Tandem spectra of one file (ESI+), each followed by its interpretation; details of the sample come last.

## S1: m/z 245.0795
77.0380:32
79.9800:33
105.0333:999 "C7H5O+"
106.0367:49
167.0338:155 "C8H7O4+"
245.0822:298 "C14H13O4+ (precursor)"
Interpretation: Composition C14H13O4+; not identified further. Elutes at 0.1 min.

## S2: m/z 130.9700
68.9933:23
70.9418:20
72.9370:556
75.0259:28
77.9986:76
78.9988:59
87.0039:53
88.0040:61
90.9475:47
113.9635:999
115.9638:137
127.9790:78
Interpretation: No annotation. Elutes at 0.4 min.

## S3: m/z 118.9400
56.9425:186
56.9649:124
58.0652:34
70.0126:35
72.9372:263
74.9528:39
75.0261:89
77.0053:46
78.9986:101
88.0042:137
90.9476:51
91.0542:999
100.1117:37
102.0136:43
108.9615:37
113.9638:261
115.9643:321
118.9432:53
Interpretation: Not annotated. Elutes at 0.7 min.

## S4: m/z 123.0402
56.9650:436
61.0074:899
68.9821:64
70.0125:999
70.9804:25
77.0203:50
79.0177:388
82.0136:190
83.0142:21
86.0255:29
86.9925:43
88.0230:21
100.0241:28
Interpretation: Unassigned. Elutes at 0.9 min.

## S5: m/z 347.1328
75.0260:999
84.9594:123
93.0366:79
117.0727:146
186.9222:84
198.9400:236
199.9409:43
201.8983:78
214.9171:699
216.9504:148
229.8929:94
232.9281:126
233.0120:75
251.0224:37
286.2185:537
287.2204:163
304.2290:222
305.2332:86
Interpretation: No confident match or formula. Elutes at 1.0 min.

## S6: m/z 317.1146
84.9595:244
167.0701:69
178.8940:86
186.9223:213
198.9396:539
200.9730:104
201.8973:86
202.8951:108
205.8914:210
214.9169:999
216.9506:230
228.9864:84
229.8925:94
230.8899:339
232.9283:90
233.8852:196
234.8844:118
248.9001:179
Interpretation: Unassigned. Elutes at 1.0 min.

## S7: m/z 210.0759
87.0439:51 "C4H7O2+"
88.0391:28 "C3H6NO2+"
88.0756:12
96.0442:185 "C5H6NO+"
105.0328:26 "C7H5O+"
106.0862:77
114.0907:35
114.1024:22
115.0384:31 "C5H7O3+"
118.0853:19
124.0754:86 "C7H10NO+"
146.0598:24 "C9H8NO+"
149.0594:61 "C9H9O2+"
164.0699:64 "C9H10NO2+"
177.0540:27
192.0650:211 "C10H10NO3+"
193.0689:11
210.0756:999 "C10H12NO4+ (precursor)"
Interpretation: Ion C10H12NO4+, likely [M+H]+ of C10H11NO4; structure open. Elutes at 1.2 min.

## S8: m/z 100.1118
53.0388:20
55.0545:451 "C4H7+"
56.9650:436
59.0494:45
59.0604:29
61.0074:153
70.0125:195
70.9803:25
79.0177:56
81.0696:40
82.0137:42
83.0490:107
83.0854:999 "C6H11+"
84.0887:71
88.0039:24
100.1119:382 "C6H14N+ (precursor)"
Interpretation: Composition C6H14N+; not identified further. Elutes at 1.2 min.

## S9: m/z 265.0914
55.0181:150 "C3H3O+"
57.0337:314 "C3H5O+"
69.0335:723 "C4H5O+"
71.0127:131 "C3H3O2+"
73.0283:672 "C3H5O2+"
85.0282:836 "C4H5O2+"
87.0436:127 "C4H7O2+"
96.0442:334
97.0282:999 "C5H5O2+"
103.0387:124 "C4H7O3+"
115.0388:842 "C5H7O3+"
123.0441:147 "C7H7O2+"
127.0387:274 "C6H7O3+"
132.1014:97
133.0493:303 "C5H9O4+"
139.0387:161 "C7H7O3+"
157.0494:148 "C7H9O4+"
177.0903:119
Interpretation: Composition C10H17O8+; not identified further. Elutes at 1.3 min.

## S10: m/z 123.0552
61.0074:11
69.0333:9 "C4H5O+"
70.0126:11
78.0336:8 "C5H4N+"
79.0175:6 "C5H3O+"
79.0540:13
80.0493:105 "C5H6N+"
81.0699:14
94.0648:6
95.0489:22
96.0442:65 "C5H6NO+"
106.0287:10 "C6H4NO+"
109.0520:80
112.0391:6
123.0551:999 "C6H7N2O+ (precursor)"
Interpretation: Nicotinamide, NC(=O)c1cccnc1; C6H6N2O, [M+H]+. No standard was run. Likely class: Pyridines and derivatives. Elutes at 1.3 min.
Candidates for C6H6N2O [M+H]+, with the chance of each: Nicotinamide, NC(=O)c1cccnc1, p=0.91; something else, p=0.09

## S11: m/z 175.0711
61.0398:117
68.0495:49 "C4H6N+"
69.0335:203 "C4H5O+"
72.0442:37 "C3H6NO+"
81.0334:65 "C5H5O+"
84.0443:68 "C4H6NO+"
85.0283:101 "C4H5O2+"
86.0599:49 "C4H8NO+"
87.0441:80 "C4H7O2+"
96.0443:521 "C5H6NO+"
97.0284:92 "C5H5O2+"
114.0549:839 "C5H8NO2+"
115.0389:65 "C5H7O3+"
128.0706:53
130.0654:45
139.0500:133 "C6H7N2O2+"
157.0605:155 "C6H9N2O3+"
175.0713:999 "C6H11N2O4+ (precursor)"
Interpretation: Composition C6H11N2O4+; not identified further. Elutes at 1.3 min.

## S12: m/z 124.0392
78.0337:23 "C5H4N+"
80.0493:84 "C5H6N+"
96.0442:50 "C5H6NO+"
106.0284:8 "C6H4NO+"
109.0520:23
124.0391:999 "C6H6NO2+ (precursor)"
Interpretation: Composition C6H6NO2+; not identified further. Likely class: Pyridines and derivatives. Elutes at 1.4 min.

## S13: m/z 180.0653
55.0180:7
57.0338:16 "C3H5O+"
69.0335:84 "C4H5O+"
73.0281:13 "C3H5O2+"
81.0334:23 "C5H5O+"
85.0283:197 "C4H5O2+"
96.0442:39 "C5H6NO+"
97.0283:36 "C5H5O2+"
99.0439:27 "C5H7O2+"
109.0280:11 "C6H5O2+"
115.0385:11 "C5H7O3+"
127.0388:106 "C6H7O3+"
134.0600:32 "C8H8NO+"
145.0495:21
147.0438:11
162.0544:32 "C9H8NO2+"
180.0652:999 "C9H10NO3+ (precursor)"
Interpretation: C9H10NO3+ fits the precursor and fragments; [M+H]+ of C9H9NO3. Structure not assigned. Elutes at 1.4 min.

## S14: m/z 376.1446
55.0179:42 "C3H3O+"
57.0336:135 "C3H5O+"
61.0284:55 "C2H5O2+"
61.0396:68
69.0334:259 "C4H5O+"
73.0282:307 "C3H5O2+"
81.0333:135 "C5H5O+"
85.0283:515 "C4H5O2+"
87.0440:56 "C4H7O2+"
97.0282:236 "C5H5O2+"
115.0387:660 "C5H7O3+"
125.0232:57 "C6H5O3+"
127.0388:51
133.0495:999 "C5H9O4+"
179.0549:349 "C6H11O6+"
184.0634:40
203.0520:58
240.0820:36
Interpretation: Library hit: Lactobionic acid; C12H22O12; [M+NH4]+; O=C(O)C(O)C(O)C(OC1OC(CO)C(O)C(O)C1O)C(O)CO. A positional isomer or stereoisomer could give the same spectrum. Elutes at 1.4 min.

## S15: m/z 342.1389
57.0336:68 "C3H5O+"
61.0284:47 "C2H5O2+"
61.0397:82
69.0334:471 "C4H5O+"
71.0490:51 "C4H7O+"
73.0283:123 "C3H5O2+"
75.0258:45
81.0332:83 "C5H5O+"
85.0282:859 "C4H5O2+"
97.0282:999 "C5H5O2+"
99.0438:90 "C5H7O2+"
109.0284:83 "C6H5O2+"
115.0388:531 "C5H7O3+"
127.0387:243 "C6H7O3+"
133.0493:48 "C5H9O4+"
145.0495:121 "C6H9O4+"
157.0492:294 "C7H9O4+"
175.0594:230 "C7H11O5+"
Interpretation: Ion C12H24NO10+, likely [M+NH4]+ of C12H20O10; structure open. Likely class: Organooxygen compounds. Elutes at 1.4 min.

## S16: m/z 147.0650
55.0544:124 "C4H7+"
57.0337:189 "C3H5O+"
69.0334:983 "C4H5O+"
71.0490:251 "C4H7O+"
73.0284:163 "C3H5O2+"
75.0437:114 "C3H7O2+"
82.0650:126
83.0490:615 "C5H7O+"
84.0443:204
85.0283:999 "C4H5O2+"
87.0440:288 "C4H7O2+"
99.0437:108 "C5H7O2+"
100.0755:793
101.0789:104
102.0547:117
111.0438:268 "C6H7O2+"
130.0498:111
147.0651:178 "C6H11O4+ (precursor)"
Interpretation: Composition C6H11O4+; not identified further. Possibly formed in the source. Elutes at 1.4 min.

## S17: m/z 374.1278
57.0337:59 "C3H5O+"
61.0286:325 "C2H5O2+"
61.0396:186
69.0335:290 "C4H5O+"
73.0283:135 "C3H5O2+"
81.0334:563 "C5H5O+"
85.0282:999 "C4H5O2+"
87.0437:63 "C4H7O2+"
91.0387:251 "C3H7O3+"
96.0443:184
97.0282:703 "C5H5O2+"
109.0283:421 "C6H5O2+"
127.0387:491 "C6H7O3+"
129.0547:57 "C6H9O3+"
141.0179:702 "C6H5O4+"
145.0494:297 "C6H9O4+"
159.0287:143 "C6H7O5+"
163.0598:144 "C6H11O5+"
Interpretation: Ion C12H24NO12+, likely [M+NH4]+ of C12H20O12; structure open. Elutes at 1.4 min.
Candidates for C12H20O12 [M+NH4]+, with the chance of each: Glca-gal, O=C(O)C1OC(OC2C(O)C(O)OC(CO)C2O)C(O)C(O)C1O, p=0.07; 4-O-Glucopyranuronosyl-galactose, O=C(O)C1OC(OC2C(CO)OC(O)C(O)C2O)C(O)C(O)C1O, p=0.04; something else, p=0.89

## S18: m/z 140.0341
67.0539:14
69.0334:27 "C4H5O+"
81.0336:22 "C5H5O+"
81.0699:27
83.0490:40
93.0697:18
95.0126:45 "C5H3O2+"
95.0488:25
95.0853:52
96.0442:51 "C5H6NO+"
111.0436:38
111.0550:14
112.0392:117 "C5H6NO2+"
121.0394:20
122.0235:65 "C6H4NO2+"
122.0597:16
123.0074:22
140.0340:999 "C6H6NO3+ (precursor)"
Interpretation: Ion C6H6NO3+, likely [M+H]+ of C6H5NO3; structure open. Elutes at 1.5 min.
Candidates for C6H5NO3 [M+H]+, with the chance of each: 5-Hydroxypicolinic acid, O=C(O)c1ccc(O)cn1, p=0.15; 2-oxo-3H-pyridine-6-carboxylic acid, O=C1CC=CC(C(=O)O)=N1, p=0.03; something else, p=0.82

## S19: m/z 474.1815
57.0335:47 "C3H5O+"
61.0397:46
69.0334:280 "C4H5O+"
71.0126:20
73.0283:130 "C3H5O2+"
85.0282:340 "C4H5O2+"
97.0282:999 "C5H5O2+"
115.0388:407 "C5H7O3+"
127.0388:105 "C6H7O3+"
157.0491:133 "C7H9O4+"
175.0598:267 "C7H11O5+"
211.0594:72 "C10H11O5+"
Interpretation: Ion C17H32NO14+, likely [M+NH4]+ of C17H28O14; structure open. Elutes at 1.5 min.

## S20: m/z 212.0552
69.0335:61 "C4H5O+"
71.0127:74 "C3H3O2+"
73.0282:20 "C3H5O2+"
81.0334:67 "C5H5O+"
85.0284:33 "C4H5O2+"
96.0443:213 "C5H6NO+"
97.0283:107 "C5H5O2+"
109.0283:34 "C6H5O2+"
113.0233:20 "C5H5O3+"
131.0338:24 "C5H7O4+"
141.0181:61 "C6H5O4+"
149.0594:30
153.0540:26 "C8H9O3+"
166.0497:69 "C8H8NO3+"
168.0654:74 "C8H10NO3+"
194.0443:30 "C9H8NO4+"
194.0802:20
212.0552:999 "C9H10NO5+ (precursor)"
Interpretation: Composition C9H10NO5+; not identified further. Elutes at 1.5 min.

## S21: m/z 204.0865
61.0398:360
69.0335:105 "C4H5O+"
70.0651:173 "C4H8N+"
73.0395:174
81.0334:146 "C5H5O+"
84.0442:186 "C4H6NO+"
85.0283:210 "C4H5O2+"
96.0443:187 "C5H6NO+"
97.0283:262 "C5H5O2+"
109.0284:166 "C6H5O2+"
114.0548:425 "C5H8NO2+"
126.0547:366 "C6H8NO2+"
127.0390:105 "C6H7O3+"
138.0547:137 "C7H8NO2+"
144.0654:271 "C6H10NO3+"
149.0233:207
158.0809:579 "C7H12NO3+"
204.0867:999 "C8H14NO5+ (precursor)"
Interpretation: Composition C8H14NO5+; not identified further. Elutes at 1.5 min.

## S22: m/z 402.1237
57.0336:42 "C3H5O+"
69.0336:169 "C4H5O+"
71.0490:40 "C4H7O+"
73.0283:89 "C3H5O2+"
81.0333:72 "C5H5O+"
85.0283:631 "C4H5O2+"
97.0283:336 "C5H5O2+"
99.0438:125 "C5H7O2+"
103.0388:678 "C4H7O3+"
109.0282:204 "C6H5O2+"
113.0230:121 "C5H5O3+"
123.0076:94
124.0391:94
127.0388:384 "C6H7O3+"
145.0492:153 "C6H9O4+"
155.0335:999 "C7H7O4+"
187.0597:522 "C8H11O5+"
205.0701:70 "C8H13O6+"
Interpretation: Ion C13H24NO13+, likely [M+NH4]+ of C13H20O13; structure open. Elutes at 1.5 min.

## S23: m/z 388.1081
57.0336:36
61.0286:187 "C2H5O2+"
69.0335:309 "C4H5O+"
71.0126:420 "C3H3O2+"
73.0282:127 "C3H5O2+"
85.0283:836 "C4H5O2+"
91.0389:103 "C3H7O3+"
97.0282:999 "C5H5O2+"
99.0439:81 "C5H7O2+"
101.0233:37
109.0284:48 "C6H5O2+"
111.0436:36
115.0391:38
127.0388:312 "C6H7O3+"
131.0339:71 "C5H7O4+"
141.0180:260 "C6H5O4+"
145.0494:154 "C6H9O4+"
159.0285:85 "C6H7O5+"
Interpretation: Composition C12H22NO13+; not identified further. Elutes at 1.5 min.

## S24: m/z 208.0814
59.0493:287 "C3H7O+"
69.0335:665 "C4H5O+"
71.0127:999 "C3H3O2+"
73.0647:350 "C4H9O+"
81.0334:300 "C5H5O+"
83.0489:171 "C5H7O+"
85.0283:331 "C4H5O2+"
87.0439:187 "C4H7O2+"
97.0283:558 "C5H5O2+"
99.0440:251 "C5H7O2+"
111.0439:208 "C6H7O2+"
113.0231:134 "C5H5O3+"
122.0963:340
144.0654:156
145.0495:291 "C6H9O4+"
149.0596:171
177.0541:321
191.0698:163
Interpretation: Ion C7H14NO6+, likely [M+NH4]+ of C7H10O6; structure open. Elutes at 1.5 min.

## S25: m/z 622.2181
57.0335:50 "C3H5O+"
69.0335:435 "C4H5O+"
71.0490:36
73.0283:199 "C3H5O2+"
85.0282:399 "C4H5O2+"
87.0443:36
97.0283:999 "C5H5O2+"
98.0319:37
111.0443:54 "C6H7O2+"
115.0390:333 "C5H7O3+"
141.0181:65 "C6H5O4+"
149.0436:46 "C5H9O5+"
175.0601:39
180.1528:37
231.0870:42
255.0512:140
339.3628:38
436.1270:37
Interpretation: Ion C22H40NO19+, likely [M+NH4]+ of C22H36O19; structure open. Elutes at 1.5 min.

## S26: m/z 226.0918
69.0335:266 "C4H5O+"
71.0127:999 "C3H3O2+"
85.0283:435 "C4H5O2+"
87.0439:83 "C4H7O2+"
96.0443:382
97.0283:493 "C5H5O2+"
99.0440:118 "C5H7O2+"
111.0075:72 "C5H3O3+"
111.0439:128 "C6H7O2+"
113.0232:142 "C5H5O3+"
127.0391:97 "C6H7O3+"
140.0342:119
141.0181:188 "C6H5O4+"
145.0494:334 "C6H9O4+"
155.0337:423 "C7H7O4+"
167.0701:265
173.0442:93 "C7H9O5+"
177.0544:88
Interpretation: Composition C7H16NO7+; not identified further. Elutes at 1.6 min.

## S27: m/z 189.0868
61.0398:242
69.0335:74 "C4H5O+"
72.0444:128 "C3H6NO+"
82.0650:92 "C5H8N+"
83.0490:363 "C5H7O+"
84.0444:270 "C4H6NO+"
85.0285:97 "C4H5O2+"
101.0597:100 "C5H9O2+"
110.0600:665 "C6H8NO+"
111.0440:333 "C6H7O2+"
111.0554:71 "C5H7N2O+"
116.0454:232
128.0705:747 "C6H10NO2+"
130.0498:89 "C5H8NO3+"
149.0235:92
153.0657:238 "C7H9N2O2+"
171.0764:124 "C7H11N2O3+"
189.0869:999 "C7H13N2O4+ (precursor)"
Interpretation: Composition C7H13N2O4+; not identified further. Elutes at 1.6 min.

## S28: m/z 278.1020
57.0701:35
96.0442:759 "C5H6NO+"
97.0475:20
115.0388:41 "C5H7O3+"
129.0180:26
133.0281:52 "C8H5O2+"
137.0595:999 "C8H9O2+"
138.0629:45
149.0231:639 "C8H5O3+"
157.0493:105 "C7H9O4+"
165.0542:28
Interpretation: Ion C14H16NO5+, likely [M+H]+ of C14H15NO5; structure open. Elutes at 1.6 min.

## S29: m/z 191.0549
59.0493:463 "C3H7O+"
69.0335:221 "C4H5O+"
71.0127:999 "C3H3O2+"
73.0283:77 "C3H5O2+"
85.0283:233 "C4H5O2+"
87.0439:77 "C4H7O2+"
88.0392:88
97.0284:153 "C5H5O2+"
99.0439:134 "C5H7O2+"
101.0229:57 "C4H5O3+"
111.0437:59 "C6H7O2+"
113.0235:71 "C5H5O3+"
115.0386:50 "C5H7O3+"
127.0388:92 "C6H7O3+"
145.0493:115 "C6H9O4+"
149.0231:46
155.0336:98 "C7H7O4+"
174.0547:47
Interpretation: Composition C7H11O6+; not identified further. Elutes at 1.6 min.

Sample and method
Organisms in the study include: Bacteria, Fungi
Acquired on: Q Exactive Plus
Material: wood shavings extract
Method: reverse phase LC-MS/MS, Q Exactive Plus
Dataset: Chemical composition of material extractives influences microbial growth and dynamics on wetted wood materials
Tags: metabolomics, built environment, wood
